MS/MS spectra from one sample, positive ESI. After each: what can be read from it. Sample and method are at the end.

MsmsSpectrum(spectrum="S1", selectedIonMz=513.3585, precursorCharge="1+", mzs=[95.0856, 105.0699, 107.0857, 109.1014, 119.0859, 121.1014, 133.1015, 161.1326, 173.1327, 513.3585], intensities=[31, 18, 18, 20, 25, 22, 19, 19, 29, 100], label=["C7H11+", "C8H9+", "C8H11+", "C8H13+", "C9H11+", "C9H13+", "C10H13+", "C12H17+", "C13H17+", "C32H49O5+ (precursor)"])
Assignment: Likely formula C32H48O5 ([M+H]+, ion C32H49O5+). Class: Prenol lipids. (p = 0.99). Elutes at 410 s.
Candidates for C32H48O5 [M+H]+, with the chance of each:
  AKBA, CC(=O)OC1CCC2(C)C(CCC3(C)C2C(=O)C=C2C4C(C)C(C)CCC4(C)CCC23C)C1(C)C(=O)O: 0.10
  CC(=O)OC1CCC2(C)C(CCC3(C)C2C(=O)C=C2C4CC(C)(C)CCC4(C)CCC23C)C1(C)C(=O)O: 0.04
  other: 0.86

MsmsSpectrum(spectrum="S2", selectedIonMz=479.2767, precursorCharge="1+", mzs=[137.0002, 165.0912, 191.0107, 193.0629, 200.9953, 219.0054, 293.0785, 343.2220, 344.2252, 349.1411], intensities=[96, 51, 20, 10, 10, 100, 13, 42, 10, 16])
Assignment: No annotation. Elutes at 366 s.

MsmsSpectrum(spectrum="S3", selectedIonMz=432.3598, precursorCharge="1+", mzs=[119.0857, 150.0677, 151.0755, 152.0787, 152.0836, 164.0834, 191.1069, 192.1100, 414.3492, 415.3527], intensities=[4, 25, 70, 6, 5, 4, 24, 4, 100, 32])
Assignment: Unassigned. Elutes at 430 s.

MsmsSpectrum(spectrum="S4", selectedIonMz=458.3842, precursorCharge="1+", mzs=[57.0704, 71.0858, 89.0598, 95.0856, 109.1014, 111.0442, 113.0962, 114.0997, 127.1119, 129.0548], intensities=[8, 8, 6, 6, 10, 5, 100, 8, 23, 6], label=["C4H9+", "C5H11+", "", "C7H11+", "C8H13+", "C6H7O2+", "C7H13O+", "", "C8H15O+", "C6H9O3+"])
Assignment: Tentative composition C26H52NO5+. (p = 0.81). Elutes at 435 s.

MsmsSpectrum(spectrum="S5", selectedIonMz=531.4054, precursorCharge="1+", mzs=[57.0704, 71.0858, 105.0006, 149.0961, 164.0833, 165.0912, 166.0945, 265.1071, 430.3809, 431.3851], intensities=[16, 13, 28, 20, 13, 100, 13, 56, 14, 14], label=["C4H9+", "C5H11+", "", "C10H13O+", "C10H12O2+•", "C10H13O2+", "", "C14H17O5+", "C29H50O2+•", ""])
Assignment: [M+H]+, C33H54O5, CC(C)CCCC(C)CCCC(C)CCCC1(C)CCc2c(C)c(OC(=O)CCC(=O)O)c(C)c(C)c2O1, vitamin e succinate [level 2] Chain isomers are possible. Elutes at 490 s.

MsmsSpectrum(spectrum="S6", selectedIonMz=398.2691, precursorCharge="1+", mzs=[81.0701, 84.0808, 86.0965, 95.0856, 98.0964, 112.0758, 135.0443, 161.0596, 313.1794, 398.2691], intensities=[10, 29, 82, 11, 46, 13, 89, 12, 10, 100], label=["C6H9+", "C5H10N+", "C5H12N+", "C7H11+", "C6H12N+", "C6H10NO+", "C8H7O2+", "C10H9O2+", "C20H25O3+ (C5H11N lost)", "C25H36NO3+ (precursor)"])
Assignment: Likely formula C25H35NO3 ([M+H]+, ion C25H36NO3+). Class: Benzodioxoles. (p = 0.97). Elutes at 395 s.
Candidates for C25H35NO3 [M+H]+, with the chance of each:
  O=C(C=CCCCCCCCCC=Cc1ccc2c(c1)OCO2)N1CCCCC1: 0.48
  other: 0.52

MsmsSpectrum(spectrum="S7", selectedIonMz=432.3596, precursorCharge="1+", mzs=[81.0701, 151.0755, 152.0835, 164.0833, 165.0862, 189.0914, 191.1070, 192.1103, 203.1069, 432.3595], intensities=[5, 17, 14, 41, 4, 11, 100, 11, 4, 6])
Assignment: No annotation. Elutes at 456 s.

MsmsSpectrum(spectrum="S8", selectedIonMz=273.2578, precursorCharge="1+", mzs=[81.0701, 95.0856, 107.0857, 109.1013, 121.1014, 123.1170, 149.1326, 161.1324, 163.1481, 273.2579], intensities=[46, 46, 49, 100, 55, 74, 72, 54, 52, 80], label=["C6H9+", "C7H11+", "C8H11+", "C8H13+", "C9H13+", "C9H15+", "C11H17+", "C12H17+", "C12H19+", "C20H33+ (precursor)"])
Assignment: Ion formula C20H33+; adduct and structure open. (p = 1.00). Elutes at 414 s.

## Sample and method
Organism or sample type: Homo sapiens
Mass spectrometer: Q Exactive
Study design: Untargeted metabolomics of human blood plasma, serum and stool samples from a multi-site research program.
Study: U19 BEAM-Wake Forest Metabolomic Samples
Keywords: Serum, Plasma, Fecal
Repository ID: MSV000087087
